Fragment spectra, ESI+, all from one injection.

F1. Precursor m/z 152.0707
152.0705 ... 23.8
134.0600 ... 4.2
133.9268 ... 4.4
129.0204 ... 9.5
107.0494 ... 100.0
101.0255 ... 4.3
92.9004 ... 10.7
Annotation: The ion is C8H10NO2+. Possibly formed in the source. Confidence 1.00. Elutes at 1.5 min.
Fragment ions: 107.0494 = C7H7O+ (CH3NO lost) | 134.0600 = C8H8NO+ (H2O lost) | 152.0705 = C8H10NO2+ (precursor)

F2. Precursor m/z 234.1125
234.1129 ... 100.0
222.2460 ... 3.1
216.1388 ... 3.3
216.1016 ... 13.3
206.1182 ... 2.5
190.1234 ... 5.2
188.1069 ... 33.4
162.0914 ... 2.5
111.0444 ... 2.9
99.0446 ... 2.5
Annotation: The ion is C13H16NO3+. Confidence 1.00. Elutes at 1.5 min.
Fragment ions: 99.0446 = C5H7O2+ (C8H9NO lost) | 111.0444 = C6H7O2+ (C7H9NO lost) | 162.0914 = C10H12NO+ (C3H4O2 lost) | 188.1069 = C12H14NO+ (CH2O2 lost) | 190.1234 = C12H16NO+ (CO2 lost) | 206.1182 = C12H16NO2+ (CO lost) | 216.1016 = C13H14NO2+ (H2O lost) | 234.1129 = C13H16NO3+ (precursor)

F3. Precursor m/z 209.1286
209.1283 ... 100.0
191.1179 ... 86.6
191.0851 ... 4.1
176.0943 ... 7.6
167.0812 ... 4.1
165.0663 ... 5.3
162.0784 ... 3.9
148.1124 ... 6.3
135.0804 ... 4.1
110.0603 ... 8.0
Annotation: The ion is C11H17N2O2+. Confidence 0.99. Elutes at 1.5 min.
Fragment ions: 110.0603 = C6H8NO+ (C5H9NO lost) | 135.0804 = C9H11O+ (C2H6N2O lost) | 148.1124 = C10H14N+ (CH3NO2 lost) | 165.0663 = C8H9N2O2+ (C3H8 lost) | 167.0812 = C8H11N2O2+ (C3H6 lost) | 191.1179 = C11H15N2O+ (H2O lost) | 209.1283 = C11H17N2O2+ (precursor)

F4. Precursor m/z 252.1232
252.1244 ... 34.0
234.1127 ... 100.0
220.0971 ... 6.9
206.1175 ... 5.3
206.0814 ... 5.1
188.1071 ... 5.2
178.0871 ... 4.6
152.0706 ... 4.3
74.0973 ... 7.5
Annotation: Likely formula C13H17NO4 ([M+H]+, ion C13H18NO4+). Confidence 0.90. Elutes at 1.6 min.
Fragment ions: 74.0973 = C4H12N+ (C9H6O4 lost) | 152.0706 = C8H10NO2+ (C5H8O2 lost) | 178.0871 = C10H12NO2+ (C3H6O2 lost) | 188.1071 = C12H14NO+ (CH2O2 + H2O lost) | 206.0814 = C11H12NO3+ (C2H6O lost) | 206.1175 = C12H16NO2+ (CH2O2 lost) | 220.0971 = C12H14NO3+ (CH4O lost) | 234.1127 = C13H16NO3+ (H2O lost) | 252.1244 = C13H18NO4+ (precursor)

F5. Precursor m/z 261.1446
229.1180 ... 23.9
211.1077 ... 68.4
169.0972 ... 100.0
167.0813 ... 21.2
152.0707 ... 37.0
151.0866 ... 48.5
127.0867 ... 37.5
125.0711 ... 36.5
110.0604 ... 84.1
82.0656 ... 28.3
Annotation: Likely formula C11H20N2O5 ([M+H]+, ion C11H21N2O5+). Confidence 0.99. Elutes at 1.6 min.
Fragment ions: 82.0656 = C5H8N+ (C6H13NO5 lost) | 110.0604 = C6H8NO+ (C5H13NO4 lost) | 125.0711 = C6H9N2O+ (C5H12O4 lost) | 127.0867 = C6H11N2O+ (C5H10O4 lost) | 151.0866 = C8H11N2O+ (C3H10O4 lost) | 152.0707 = C8H10NO2+ (C3H11NO3 lost) | 167.0813 = C8H11N2O2+ (C3H10O3 lost) | 169.0972 = C8H13N2O2+ (C3H8O3 lost) | 211.1077 = C10H15N2O3+ (CH6O2 lost) | 229.1180 = C10H17N2O4+ (CH4O lost)

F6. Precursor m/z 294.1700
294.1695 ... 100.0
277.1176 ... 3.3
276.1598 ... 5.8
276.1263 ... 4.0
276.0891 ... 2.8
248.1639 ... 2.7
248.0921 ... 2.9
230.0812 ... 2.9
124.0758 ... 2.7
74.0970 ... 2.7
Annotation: The ion is C16H24NO4+. Confidence 0.95. Elutes at 1.6 min.
Fragment ions: 74.0970 = C4H12N+ | 124.0758 = C7H10NO+ (C9H14O3 lost) | 276.1598 = C16H22NO3+ (H2O lost) | 294.1695 = C16H24NO4+ (precursor)

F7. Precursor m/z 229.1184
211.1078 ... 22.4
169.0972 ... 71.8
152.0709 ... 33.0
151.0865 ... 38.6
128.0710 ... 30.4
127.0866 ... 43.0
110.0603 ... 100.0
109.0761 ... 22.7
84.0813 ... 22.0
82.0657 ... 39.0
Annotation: The ion is C10H17N2O4+. Confidence 1.00. Elutes at 1.6 min.
Fragment ions: 82.0657 = C5H8N+ (C5H9NO4 lost) | 84.0813 = C5H10N+ (C5H7NO4 lost) | 109.0761 = C6H9N2+ (C4H8O4 lost) | 110.0603 = C6H8NO+ (C4H9NO3 lost) | 127.0866 = C6H11N2O+ (C4H6O3 lost) | 128.0710 = C6H10NO2+ (C4H7NO2 lost) | 151.0865 = C8H11N2O+ (C2H6O3 lost) | 152.0709 = C8H10NO2+ (C2H7NO2 lost) | 169.0972 = C8H13N2O2+ (C2H4O2 lost) | 211.1078 = C10H15N2O3+ (H2O lost)

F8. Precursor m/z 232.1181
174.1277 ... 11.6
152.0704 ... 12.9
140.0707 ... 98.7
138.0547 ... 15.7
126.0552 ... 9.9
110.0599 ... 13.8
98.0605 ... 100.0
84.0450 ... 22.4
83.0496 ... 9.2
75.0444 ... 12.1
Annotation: The ion is C10H18NO5+. Confidence 0.99. Elutes at 1.6 min.
Fragment ions: 75.0444 = C3H7O2+ (C7H11NO3 lost) | 83.0496 = C5H7O+ (C5H11NO4 lost) | 84.0450 = C4H6NO+ (C6H12O4 lost) | 98.0605 = C5H8NO+ (C5H10O4 lost) | 110.0599 = C6H8NO+ (C4H10O4 lost) | 126.0552 = C6H8NO2+ (C4H10O3 lost) | 138.0547 = C7H8NO2+ (C3H10O3 lost) | 140.0707 = C7H10NO2+ (C3H8O3 lost) | 152.0704 = C8H10NO2+ (C2H8O3 lost)

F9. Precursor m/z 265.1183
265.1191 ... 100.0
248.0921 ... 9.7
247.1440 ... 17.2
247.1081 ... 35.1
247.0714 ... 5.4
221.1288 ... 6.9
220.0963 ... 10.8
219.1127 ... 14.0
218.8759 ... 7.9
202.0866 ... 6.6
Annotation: The ion is C13H17N2O4+. Confidence 0.99. Elutes at 1.6 min.
Fragment ions: 202.0866 = C12H12NO2+ (CH5NO2 lost) | 219.1127 = C12H15N2O2+ (CH2O2 lost) | 221.1288 = C12H17N2O2+ (CO2 lost) | 247.1081 = C13H15N2O3+ (H2O lost) | 248.0921 = C13H14NO4+ (NH3 lost) | 265.1191 = C13H17N2O4+ (precursor)

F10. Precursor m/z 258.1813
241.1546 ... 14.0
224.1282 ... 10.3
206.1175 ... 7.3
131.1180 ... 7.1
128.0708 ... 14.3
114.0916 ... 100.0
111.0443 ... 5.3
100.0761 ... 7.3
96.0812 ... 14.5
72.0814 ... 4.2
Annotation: The ion is C12H24N3O3+. Class: Fatty Acyls. Confidence 1.00. Elutes at 1.6 min.
Fragment ions: 72.0814 = C4H10N+ (C8H14N2O3 lost) | 96.0812 = C6H10N+ (C6H14N2O3 lost) | 100.0761 = C5H10NO+ (C7H14N2O2 lost) | 111.0443 = C6H7O2+ (C6H17N3O lost) | 114.0916 = C6H12NO+ (C6H12N2O2 lost) | 128.0708 = C6H10NO2+ (C6H14N2O lost) | 131.1180 = C6H15N2O+ (C6H9NO2 lost) | 241.1546 = C12H21N2O3+ (NH3 lost)

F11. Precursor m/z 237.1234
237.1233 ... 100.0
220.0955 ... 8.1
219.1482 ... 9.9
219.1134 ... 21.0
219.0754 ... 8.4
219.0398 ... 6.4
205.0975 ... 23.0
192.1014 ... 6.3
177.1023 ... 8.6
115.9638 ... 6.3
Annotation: The ion is C12H17N2O3+. Confidence 0.96. Elutes at 1.6 min.
Fragment ions: 177.1023 = C10H13N2O+ (C2H4O2 lost) | 205.0975 = C11H13N2O2+ (CH4O lost) | 219.1134 = C12H15N2O2+ (H2O lost) | 237.1233 = C12H17N2O3+ (precursor)

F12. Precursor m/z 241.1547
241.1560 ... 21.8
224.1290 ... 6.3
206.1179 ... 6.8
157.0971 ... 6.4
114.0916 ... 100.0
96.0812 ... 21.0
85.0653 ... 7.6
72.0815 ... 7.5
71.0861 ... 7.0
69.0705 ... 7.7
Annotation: The ion is C12H21N2O3+. Confidence 1.00. Elutes at 1.6 min.
Fragment ions: 69.0705 = C5H9+ (C7H12N2O3 lost) | 71.0861 = C5H11+ (C7H10N2O3 lost) | 72.0815 = C4H10N+ (C8H11NO3 lost) | 85.0653 = C5H9O+ (C7H12N2O2 lost) | 96.0812 = C6H10N+ (C6H11NO3 lost) | 114.0916 = C6H12NO+ (C6H9NO2 lost) | 157.0971 = C7H13N2O2+ (C5H8O lost) | 206.1179 = C12H16NO2+ (H2O + NH3 lost) | 224.1290 = C12H18NO3+ (NH3 lost) | 241.1560 = C12H21N2O3+ (precursor)

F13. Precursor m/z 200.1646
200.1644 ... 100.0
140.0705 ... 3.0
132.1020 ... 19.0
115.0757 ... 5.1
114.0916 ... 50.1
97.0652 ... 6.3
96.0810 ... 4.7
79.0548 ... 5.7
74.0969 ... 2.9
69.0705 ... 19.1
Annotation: Likely formula C11H21NO2 ([M+H]+, ion C11H22NO2+). Class: Fatty Acyls. Confidence 0.90. Elutes at 1.7 min.
Fragment ions: 69.0705 = C5H9+ (C6H13NO2 lost) | 74.0969 = C4H12N+ (C7H10O2 lost) | 79.0548 = C6H7+ (C5H15NO2 lost) | 96.0810 = C6H10N+ (C5H12O2 lost) | 97.0652 = C6H9O+ (C5H13NO lost) | 114.0916 = C6H12NO+ (C5H10O lost) | 115.0757 = C6H11O2+ (C5H11N lost) | 132.1020 = C6H14NO2+ (C5H8 lost) | 200.1644 = C11H22NO2+ (precursor)
Chance of each structure for C11H21NO2 [M+H]+: 0.11 6-(cyclopentylamino)hexanoic acid, O=C(O)CCCCCNC1CCCC1 | 0.06 cyclopentyl 6-aminohexanoate, NCCCCCC(=O)OC1CCCC1 | 0.83 not listed

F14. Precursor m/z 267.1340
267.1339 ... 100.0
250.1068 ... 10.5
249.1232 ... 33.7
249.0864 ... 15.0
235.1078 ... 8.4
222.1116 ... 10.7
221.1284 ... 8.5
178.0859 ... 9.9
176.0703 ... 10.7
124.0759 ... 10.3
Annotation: The ion is C13H19N2O4+. Confidence 0.94. Elutes at 1.7 min.
Fragment ions: 124.0759 = C7H10NO+ (C6H9NO3 lost) | 176.0703 = C10H10NO2+ (C3H9NO2 lost) | 178.0859 = C10H12NO2+ (C3H7NO2 lost) | 221.1284 = C12H17N2O2+ (CH2O2 lost) | 235.1078 = C12H15N2O3+ (CH4O lost) | 249.1232 = C13H17N2O3+ (H2O lost) | 267.1339 = C13H19N2O4+ (precursor)

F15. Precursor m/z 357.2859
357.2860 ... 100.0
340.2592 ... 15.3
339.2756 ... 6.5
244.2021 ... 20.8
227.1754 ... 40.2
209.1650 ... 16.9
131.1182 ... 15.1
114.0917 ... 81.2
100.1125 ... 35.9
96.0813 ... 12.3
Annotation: Likely formula C18H36N4O3 ([M+H]+, ion C18H37N4O3+). Confidence 0.95. Elutes at 1.7 min.
Fragment ions: 96.0813 = C6H10N+ | 100.1125 = C6H14N+ | 114.0917 = C6H12NO+ | 131.1182 = C6H15N2O+ | 209.1650 = C12H21N2O+ (C6H16N2O2 lost) | 227.1754 = C12H23N2O2+ (C6H14N2O lost) | 244.2021 = C12H26N3O2+ (C6H11NO lost) | 339.2756 = C18H35N4O2+ (H2O lost) | 357.2860 = C18H37N4O3+ (precursor)
Chance of each structure for C18H36N4O3 [M+H]+: 0.21 NCCCCCC(=O)NCCCCCC(=O)NCCCCCC(N)=O (in silico) | 0.79 not listed

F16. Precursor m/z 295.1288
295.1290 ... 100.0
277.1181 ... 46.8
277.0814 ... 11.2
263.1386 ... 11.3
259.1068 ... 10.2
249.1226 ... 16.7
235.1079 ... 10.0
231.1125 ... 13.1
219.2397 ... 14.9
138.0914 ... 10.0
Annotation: The ion is C14H19N2O5+. Confidence 1.00. Elutes at 1.7 min.
Fragment ions: 138.0914 = C8H12NO+ (C6H7NO4 lost) | 231.1125 = C13H15N2O2+ (CH2O2 + H2O lost) | 235.1079 = C12H15N2O3+ (C2H4O2 lost) | 277.1181 = C14H17N2O4+ (H2O lost) | 295.1290 = C14H19N2O5+ (precursor)

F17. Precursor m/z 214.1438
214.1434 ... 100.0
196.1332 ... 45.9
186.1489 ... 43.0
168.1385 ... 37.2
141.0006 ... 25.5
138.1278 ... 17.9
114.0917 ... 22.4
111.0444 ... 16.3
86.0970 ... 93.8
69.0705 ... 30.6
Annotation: The ion is C11H20NO3+. Confidence 1.00. Elutes at 1.7 min.
Fragment ions: 69.0705 = C5H9+ (C6H11NO3 lost) | 86.0970 = C5H12N+ (C6H8O3 lost) | 111.0444 = C6H7O2+ (C5H13NO lost) | 114.0917 = C6H12NO+ (C5H8O2 lost) | 138.1278 = C9H16N+ (C2H4O3 lost) | 168.1385 = C10H18NO+ (CH2O2 lost) | 186.1489 = C10H20NO2+ (CO lost) | 196.1332 = C11H18NO2+ (H2O lost) | 214.1434 = C11H20NO3+ (precursor)

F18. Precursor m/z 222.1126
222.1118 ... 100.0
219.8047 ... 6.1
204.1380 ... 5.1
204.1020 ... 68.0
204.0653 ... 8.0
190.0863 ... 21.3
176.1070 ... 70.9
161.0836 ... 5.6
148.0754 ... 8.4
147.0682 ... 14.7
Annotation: Likely formula C12H15NO3 ([M+H]+, ion C12H16NO3+). Confidence 0.90. Elutes at 1.7 min.
Fragment ions: 147.0682 = C9H9NO+• | 148.0754 = C9H10NO+ (C3H6O2 lost) | 176.1070 = C11H14NO+ (CH2O2 lost) | 190.0863 = C11H12NO2+ (CH4O lost) | 204.1020 = C12H14NO2+ (H2O lost) | 222.1118 = C12H16NO3+ (precursor)

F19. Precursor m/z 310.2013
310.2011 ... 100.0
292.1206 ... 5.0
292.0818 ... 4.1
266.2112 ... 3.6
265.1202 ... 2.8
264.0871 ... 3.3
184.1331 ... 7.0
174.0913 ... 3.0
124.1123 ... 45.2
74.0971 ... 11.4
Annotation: The ion is C17H28NO4+. Confidence 0.98. Elutes at 1.7 min.
Fragment ions: 74.0971 = C4H12N+ | 124.1123 = C8H14N+ (C9H14O4 lost) | 184.1331 = C10H18NO2+ (C7H10O2 lost) | 266.2112 = C16H28NO2+ (CO2 lost) | 310.2011 = C17H28NO4+ (precursor)

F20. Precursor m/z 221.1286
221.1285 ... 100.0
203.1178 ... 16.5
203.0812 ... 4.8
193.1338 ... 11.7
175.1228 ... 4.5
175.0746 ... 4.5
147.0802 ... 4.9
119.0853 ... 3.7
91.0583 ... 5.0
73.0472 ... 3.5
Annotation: The ion is C12H17N2O2+. Confidence 0.98. Elutes at 1.7 min.
Fragment ions: 119.0853 = C9H11+ (C3H6N2O2 lost) | 147.0802 = C10H11O+ (C2H6N2O lost) | 175.1228 = C11H15N2+ (CH2O2 lost) | 193.1338 = C11H17N2O+ (CO lost) | 203.1178 = C12H15N2O+ (H2O lost) | 221.1285 = C12H17N2O2+ (precursor)

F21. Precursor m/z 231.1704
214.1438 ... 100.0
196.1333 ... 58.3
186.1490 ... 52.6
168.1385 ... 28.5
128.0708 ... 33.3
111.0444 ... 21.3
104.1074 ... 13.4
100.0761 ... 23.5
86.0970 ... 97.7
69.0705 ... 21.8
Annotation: The ion is C11H23N2O3+. Class: Fatty Acyls. Confidence 1.00. Elutes at 1.8 min.
Fragment ions: 69.0705 = C5H9+ (C6H14N2O3 lost) | 86.0970 = C5H12N+ (C6H11NO3 lost) | 100.0761 = C5H10NO+ (C6H13NO2 lost) | 104.1074 = C5H14NO+ (C6H9NO2 lost) | 111.0444 = C6H7O2+ (C5H16N2O lost) | 128.0708 = C6H10NO2+ (C5H13NO lost) | 168.1385 = C10H18NO+ (CH5NO2 lost) | 186.1490 = C10H20NO2+ (CH3NO lost) | 196.1333 = C11H18NO2+ (H2O + NH3 lost) | 214.1438 = C11H20NO3+ (NH3 lost)

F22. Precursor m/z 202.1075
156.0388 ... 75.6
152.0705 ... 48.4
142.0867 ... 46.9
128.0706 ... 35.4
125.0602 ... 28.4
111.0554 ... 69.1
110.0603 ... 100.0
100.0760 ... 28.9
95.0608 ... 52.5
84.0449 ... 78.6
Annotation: The ion is C9H16NO4+. Confidence 1.00. Elutes at 1.8 min.
Fragment ions: 84.0449 = C4H6NO+ (C5H10O3 lost) | 100.0760 = C5H10NO+ (C4H6O3 lost) | 110.0603 = C6H8NO+ (C3H8O3 lost) | 125.0602 = C7H9O2+ (C2H7NO2 lost) | 128.0706 = C6H10NO2+ (C3H6O2 lost) | 142.0867 = C7H12NO2+ (C2H4O2 lost) | 152.0705 = C8H10NO2+ (CH6O2 lost)

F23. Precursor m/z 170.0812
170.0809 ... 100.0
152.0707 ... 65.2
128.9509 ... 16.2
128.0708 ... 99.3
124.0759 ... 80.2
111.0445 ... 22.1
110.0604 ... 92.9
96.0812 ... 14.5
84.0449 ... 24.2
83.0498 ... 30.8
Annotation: The ion is C8H12NO3+. Confidence 0.99. Elutes at 1.8 min.
Fragment ions: 83.0498 = C5H7O+ (C3H5NO2 lost) | 84.0449 = C4H6NO+ (C4H6O2 lost) | 96.0812 = C6H10N+ (C2H2O3 lost) | 110.0604 = C6H8NO+ (C2H4O2 lost) | 111.0445 = C6H7O2+ (C2H5NO lost) | 124.0759 = C7H10NO+ (CH2O2 lost) | 128.0708 = C6H10NO2+ (C2H2O lost) | 152.0707 = C8H10NO2+ (H2O lost) | 170.0809 = C8H12NO3+ (precursor)

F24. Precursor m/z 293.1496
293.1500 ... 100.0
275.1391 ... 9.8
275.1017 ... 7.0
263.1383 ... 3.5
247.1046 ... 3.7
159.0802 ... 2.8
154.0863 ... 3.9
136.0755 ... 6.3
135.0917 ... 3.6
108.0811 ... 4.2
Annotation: The ion is C15H21N2O4+. Confidence 0.94. Elutes at 1.8 min.
Fragment ions: 108.0811 = C7H10N+ (C8H11NO4 lost) | 135.0917 = C8H11N2+ (C7H10O4 lost) | 136.0755 = C8H10NO+ (C7H11NO3 lost) | 154.0863 = C8H12NO2+ (C7H9NO2 lost) | 159.0802 = C11H11O+ (C4H10N2O3 lost) | 275.1391 = C15H19N2O3+ (H2O lost) | 293.1500 = C15H21N2O4+ (precursor)

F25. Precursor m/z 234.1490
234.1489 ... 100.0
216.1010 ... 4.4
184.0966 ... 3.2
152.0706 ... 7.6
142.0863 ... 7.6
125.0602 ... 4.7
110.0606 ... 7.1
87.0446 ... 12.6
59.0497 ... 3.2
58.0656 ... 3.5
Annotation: The ion is C14H20NO2+. Confidence 0.94. Elutes at 1.8 min.
Fragment ions: 58.0656 = C3H8N+ (C11H12O2 lost) | 59.0497 = C3H7O+ (C11H13NO lost) | 87.0446 = C4H7O2+ (C10H13N lost) | 110.0606 = C6H8NO+ (C8H12O lost) | 125.0602 = C7H9O2+ (C7H11N lost) | 142.0863 = C7H12NO2+ (C7H8 lost) | 152.0706 = C8H10NO2+ (C6H10 lost) | 234.1489 = C14H20NO2+ (precursor)

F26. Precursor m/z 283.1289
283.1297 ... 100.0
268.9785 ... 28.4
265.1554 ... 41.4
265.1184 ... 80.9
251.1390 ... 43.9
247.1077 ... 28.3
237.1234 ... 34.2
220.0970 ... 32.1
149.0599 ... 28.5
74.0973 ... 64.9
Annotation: The ion is C13H19N2O5+. Confidence 0.99. Elutes at 1.8 min.
Fragment ions: 74.0973 = C4H12N+ | 149.0599 = C9H9O2+ (C4H10N2O3 lost) | 220.0970 = C12H14NO3+ (CH5NO2 lost) | 237.1234 = C12H17N2O3+ (CH2O2 lost) | 247.1077 = C13H15N2O3+ (2 H2O lost) | 265.1184 = C13H17N2O4+ (H2O lost) | 283.1297 = C13H19N2O5+ (precursor)

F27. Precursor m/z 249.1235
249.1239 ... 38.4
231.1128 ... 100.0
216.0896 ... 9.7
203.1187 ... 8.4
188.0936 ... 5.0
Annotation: The ion is C13H17N2O3+. Confidence 1.00. Elutes at 1.9 min.
Fragment ions: 203.1187 = C12H15N2O+ (CH2O2 lost) | 231.1128 = C13H15N2O2+ (H2O lost) | 249.1239 = C13H17N2O3+ (precursor)

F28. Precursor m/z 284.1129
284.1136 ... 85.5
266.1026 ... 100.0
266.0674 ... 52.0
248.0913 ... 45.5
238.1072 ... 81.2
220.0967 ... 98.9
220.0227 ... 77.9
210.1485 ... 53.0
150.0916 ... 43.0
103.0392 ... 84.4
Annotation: Likely formula C13H17NO6 ([M+H]+, ion C13H18NO6+). Confidence 0.95. Elutes at 1.9 min.
Fragment ions: 103.0392 = C4H7O3+ (C9H11NO3 lost) | 150.0916 = C9H12NO+ (C4H6O5 lost) | 220.0967 = C12H14NO3+ (CH2O2 + H2O lost) | 238.1072 = C12H16NO4+ (CH2O2 lost) | 266.1026 = C13H16NO5+ (H2O lost) | 284.1136 = C13H18NO6+ (precursor)
Chance of each structure for C13H17NO6 [M+H]+: 0.42 COc1ncc(C)cc1CCC(O)(CC(=O)O)C(=O)O | 0.10 CC1(C)CC(=O)C(=CNC(CC(=O)O)C(=O)O)C(=O)C1 | 0.04 COC(=O)C1=CN(CC(=O)O)C(O)C2C(CO)=CCC12 | 0.03 O=C(O)CC12OC3C=CCCOC3C1CNC2C(=O)O | 0.41 not listed

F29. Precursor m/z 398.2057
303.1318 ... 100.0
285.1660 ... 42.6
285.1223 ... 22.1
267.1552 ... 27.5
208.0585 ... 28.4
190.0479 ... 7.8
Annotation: No confident match or formula. Elutes at 2.0 min.

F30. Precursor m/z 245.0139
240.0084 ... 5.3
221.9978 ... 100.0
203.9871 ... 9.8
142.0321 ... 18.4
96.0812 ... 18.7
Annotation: No annotation. Elutes at 2.0 min.

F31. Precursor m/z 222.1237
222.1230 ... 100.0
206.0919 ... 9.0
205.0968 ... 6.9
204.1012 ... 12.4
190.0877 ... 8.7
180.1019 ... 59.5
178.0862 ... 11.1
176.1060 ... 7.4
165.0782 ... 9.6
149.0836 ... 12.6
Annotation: Likely formula C11H15N3O2 ([M+H]+, ion C11H16N3O2+). Confidence 0.94. Elutes at 2.1 min.
Fragment ions: 149.0836 = C9H11NO+• | 165.0782 = C9H11NO2+• | 178.0862 = C10H12NO2+ (CH4N2 lost) | 180.1019 = C10H14NO2+ (CH2N2 lost) | 205.0968 = C11H13N2O2+ (NH3 lost) | 222.1230 = C11H16N3O2+ (precursor)
Chance of each structure for C11H15N3O2 [M+H]+: 0.43 7,8-dimethoxy-4,5-dihydro-1H-1,3-benzodiazepin-2-amine, COc1cc2c(cc1OC)NC(N)=NCC2 | 0.12 5-(3,4-dimethoxyphenyl)-4,5-dihydro-1H-imidazol-2-amine, COc1ccc(C2CN=C(N)N2)cc1OC | 0.03 6,7-dimethoxy-N-methyl-3,4-dihydro-1H-quinazolin-2-imine, CN=C1NCc2cc(OC)c(OC)cc2N1 | 0.42 not listed

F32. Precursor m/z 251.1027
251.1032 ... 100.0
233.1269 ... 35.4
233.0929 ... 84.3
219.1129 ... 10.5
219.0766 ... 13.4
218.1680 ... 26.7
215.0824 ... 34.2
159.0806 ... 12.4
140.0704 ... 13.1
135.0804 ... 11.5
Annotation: The ion is C12H15N2O4+. Confidence 0.98. Elutes at 2.1 min.
Fragment ions: 135.0804 = C9H11O+ (C3H4N2O3 lost) | 140.0704 = C7H10NO2+ (C5H5NO2 lost) | 159.0806 = C11H11O+ (CH4N2O3 lost) | 215.0824 = C12H11N2O2+ (2 H2O lost) | 219.0766 = C11H11N2O3+ (CH4O lost) | 233.0929 = C12H13N2O3+ (H2O lost) | 251.1032 = C12H15N2O4+ (precursor)

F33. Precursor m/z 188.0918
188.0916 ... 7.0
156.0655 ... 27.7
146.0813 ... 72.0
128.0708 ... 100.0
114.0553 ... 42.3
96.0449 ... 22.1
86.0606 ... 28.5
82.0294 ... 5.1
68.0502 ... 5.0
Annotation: Likely formula C8H13NO4 ([M+H]+, ion C8H14NO4+). Confidence 0.89. Elutes at 2.1 min.
Fragment ions: 68.0502 = C4H6N+ (C4H8O4 lost) | 82.0294 = C4H4NO+ (C4H10O3 lost) | 86.0606 = C4H8NO+ (C4H6O3 lost) | 96.0449 = C5H6NO+ (C3H8O3 lost) | 114.0553 = C5H8NO2+ (C3H6O2 lost) | 128.0708 = C6H10NO2+ (C2H4O2 lost) | 146.0813 = C6H12NO3+ (C2H2O lost) | 156.0655 = C7H10NO3+ (CH4O lost) | 188.0916 = C8H14NO4+ (precursor)
Chance of each structure for C8H13NO4 [M+H]+: 0.09 methyl (2S,4R)-1-acetyl-4-hydroxypyrrolidine-2-carboxylate, COC(=O)C1CC(O)CN1C(C)=O | 0.06 methyl (Z)-2-acetamido-4-methoxybut-2-enoate, COCC=C(NC(C)=O)C(=O)OC | 0.85 not listed

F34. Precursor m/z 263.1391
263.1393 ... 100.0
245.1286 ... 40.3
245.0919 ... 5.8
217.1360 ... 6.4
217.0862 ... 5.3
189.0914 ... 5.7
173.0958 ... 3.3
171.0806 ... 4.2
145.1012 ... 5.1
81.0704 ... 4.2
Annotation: The ion is C14H19N2O3+. Possibly formed in the source. Confidence 0.98. Elutes at 2.1 min.
Fragment ions: 81.0704 = C6H9+ (C8H10N2O3 lost) | 145.1012 = C11H13+ (C3H6N2O3 lost) | 171.0806 = C12H11O+ (C2H8N2O2 lost) | 173.0958 = C12H13O+ (C2H6N2O2 lost) | 189.0914 = C12H13O2+ (C2H6N2O lost) | 217.0862 = C13H13O3+ (CH6N2 lost) | 245.1286 = C14H17N2O2+ (H2O lost) | 263.1393 = C14H19N2O3+ (precursor)

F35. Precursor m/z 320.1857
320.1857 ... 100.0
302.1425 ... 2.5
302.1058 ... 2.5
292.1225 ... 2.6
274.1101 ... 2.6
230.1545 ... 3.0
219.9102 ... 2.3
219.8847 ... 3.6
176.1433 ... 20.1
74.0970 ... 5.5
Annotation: The ion is C18H26NO4+. Confidence 0.91. Elutes at 2.2 min.
Fragment ions: 74.0970 = C4H12N+ | 176.1433 = C12H18N+ (C6H8O4 lost) | 230.1545 = C15H20NO+ (C3H6O3 lost) | 320.1857 = C18H26NO4+ (precursor)

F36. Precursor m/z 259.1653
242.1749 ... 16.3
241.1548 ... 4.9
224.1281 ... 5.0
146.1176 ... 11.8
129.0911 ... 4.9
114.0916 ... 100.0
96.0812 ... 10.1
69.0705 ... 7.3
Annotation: The ion is C12H23N2O4+. Class: Fatty Acyls. Confidence 1.00. Elutes at 2.2 min.
Fragment ions: 69.0705 = C5H9+ (C7H14N2O4 lost) | 96.0812 = C6H10N+ (C6H13NO4 lost) | 114.0916 = C6H12NO+ (C6H11NO3 lost) | 129.0911 = C7H13O2+ (C5H10N2O2 lost) | 146.1176 = C7H16NO2+ (C5H7NO2 lost) | 224.1281 = C12H18NO3+ (H2O + NH3 lost) | 241.1548 = C12H21N2O3+ (H2O lost)

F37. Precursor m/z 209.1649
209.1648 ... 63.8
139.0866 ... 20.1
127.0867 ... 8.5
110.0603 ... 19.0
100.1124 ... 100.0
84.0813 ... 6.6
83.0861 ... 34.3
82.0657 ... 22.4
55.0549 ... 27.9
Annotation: The ion is C12H21N2O+. Confidence 1.00. Elutes at 2.2 min.
Fragment ions: 55.0549 = C4H7+ (C8H14N2O lost) | 82.0657 = C5H8N+ (C7H13NO lost) | 83.0861 = C6H11+ (C6H10N2O lost) | 84.0813 = C5H10N+ (C7H11NO lost) | 100.1124 = C6H14N+ (C6H7NO lost) | 110.0603 = C6H8NO+ (C6H13N lost) | 127.0867 = C6H11N2O+ (C6H10 lost) | 139.0866 = C7H11N2O+ (C5H10 lost) | 209.1648 = C12H21N2O+ (precursor)

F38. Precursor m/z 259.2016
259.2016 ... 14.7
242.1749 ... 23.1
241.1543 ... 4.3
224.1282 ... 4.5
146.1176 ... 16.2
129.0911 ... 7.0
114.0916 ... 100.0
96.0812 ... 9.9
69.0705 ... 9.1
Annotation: Likely formula C13H26N2O3 ([M+H]+, ion C13H27N2O3+). Class: Fatty Acyls. Confidence 0.98. Elutes at 2.2 min.
Fragment ions: 69.0705 = C5H9+ (C8H18N2O3 lost) | 96.0812 = C6H10N+ (C7H17NO3 lost) | 114.0916 = C6H12NO+ (C7H15NO2 lost) | 129.0911 = C7H13O2+ (C6H14N2O lost) | 146.1176 = C7H16NO2+ (C6H11NO lost) | 242.1749 = C13H24NO3+ (NH3 lost) | 259.2016 = C13H27N2O3+ (precursor)
Chance of each structure for C13H26N2O3 [M+H]+: 0.14 methyl 6-(6-aminohexanoylamino)hexanoate, COC(=O)CCCCCNC(=O)CCCCCN (in silico) | 0.86 not listed

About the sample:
Source given for the study: environmental samples
Mass spectrometer: Q Exactive
Method: LC-MS/MS positive mode, Q Exactive
Material: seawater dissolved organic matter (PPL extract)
Setting: shipboard incubation experiment
Project: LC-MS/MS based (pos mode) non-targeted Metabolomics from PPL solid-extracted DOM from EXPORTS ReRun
